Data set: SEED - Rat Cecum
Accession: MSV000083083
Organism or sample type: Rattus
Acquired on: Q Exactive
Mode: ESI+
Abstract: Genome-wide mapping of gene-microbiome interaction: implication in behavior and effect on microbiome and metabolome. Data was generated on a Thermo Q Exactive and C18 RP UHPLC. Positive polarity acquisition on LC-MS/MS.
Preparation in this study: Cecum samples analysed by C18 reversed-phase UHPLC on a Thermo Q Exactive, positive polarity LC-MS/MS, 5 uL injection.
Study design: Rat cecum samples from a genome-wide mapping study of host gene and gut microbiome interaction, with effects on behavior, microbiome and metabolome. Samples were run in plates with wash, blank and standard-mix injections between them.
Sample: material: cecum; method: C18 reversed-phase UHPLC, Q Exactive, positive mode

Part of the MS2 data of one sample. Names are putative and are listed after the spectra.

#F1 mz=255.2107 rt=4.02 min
'255.2105' '100.0' precursor
'227.1797' '2.5' C17H23+ (C2H4 lost)
'213.1644' '3.3' C16H21+ (C3H6 lost)
'199.1480' '9.2' C15H19+ (C4H8 lost)
'187.1478' '2.3' C14H19+ (C5H8 lost)
'185.1328' '4.1' C14H17+ (C5H10 lost)
'175.1480' '1.7' C13H19+ (C6H8 lost)
'173.1324' '10.1' C13H17+ (C6H10 lost)
'171.1165' '2.4' C13H15+ (C6H12 lost)
'161.1322' '4.7' C12H17+ (C7H10 lost)
'159.1168' '9.4' C12H15+ (C7H12 lost)
'157.1011' '1.4' C12H13+ (C7H14 lost)
'147.1168' '7.3' C11H15+
'145.1012' '9.6' C11H13+
'135.1167' '2.0' C10H15+
'133.1011' '4.2' C10H13+
'131.0852' '3.1' C10H11+
'121.1012' '4.5' C9H13+
'119.0855' '2.3' C9H11+
'117.0698' '1.4' C9H9+
'109.1012' '3.1' C8H13+
'107.0854' '5.6' C8H11+
'105.0698' '3.8' C8H9+
'95.0855' '3.6' C7H11+
'93.0696' '2.4' C7H9+
'83.0854' '1.7' C6H11+
'81.0700' '4.5' C6H9+
'67.0544' '1.8' C5H7+
#F2 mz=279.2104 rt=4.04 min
'279.2103' '100.0' precursor
'237.1615' '3.9'
'223.1486' '18.4' C17H19+ (C4H8 lost)
'209.1317' '5.1' C16H17+ (C5H10 lost)
'197.1325' '3.8' C15H17+ (C6H10 lost)
'195.1171' '3.2' C15H15+ (C6H12 lost)
'183.1168' '3.6' C14H15+ (C7H12 lost)
'171.1169' '15.0' C13H15+
'111.9641' '2.5'
'105.0694' '3.7' C8H9+
'95.0857' '12.3' C7H11+
'81.0701' '10.5' C6H9+
'80.9480' '4.0'
'70.0659' '2.3'
'67.0546' '4.9' C5H7+
#F3 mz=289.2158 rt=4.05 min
'289.2154' '100.0' precursor
'271.2043' '9.0'
'229.1945' '18.9' C17H25+ (C2H4O2 lost)
'186.1699' '4.7'
'182.1697' '5.4'
'173.1321' '5.6' C13H17+
'161.1313' '6.0'
'159.1170' '5.6' C12H15+
'149.1332' '7.1' C11H17+
'147.1166' '10.5' C11H15+
'140.0283' '4.3'
'135.9826' '5.1'
'135.1167' '7.1' C10H15+
'133.1006' '5.4' C10H13+
'121.1008' '6.7' C9H13+
'119.0859' '6.4' C9H11+
'109.1011' '6.5' C8H13+
'107.0856' '7.3' C8H11+
'101.9478' '5.3'
'97.1010' '4.3' C7H13+
'97.0651' '18.4' C6H9O+
'95.0854' '18.4' C7H11+
'93.0701' '8.0' C7H9+
'90.9767' '11.0'
'85.0651' '6.1' C5H9O+
'83.0912' '4.6'
'81.0701' '6.0' C6H9+
'79.0546' '4.7' C6H7+

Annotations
F1 (255.2107): Composition C19H27+; not identified further.
F2 (279.2104): Formula only (level 4): ion C21H27+; adduct uncertain.
F3 (289.2158): Composition C19H29O2+; not identified further.
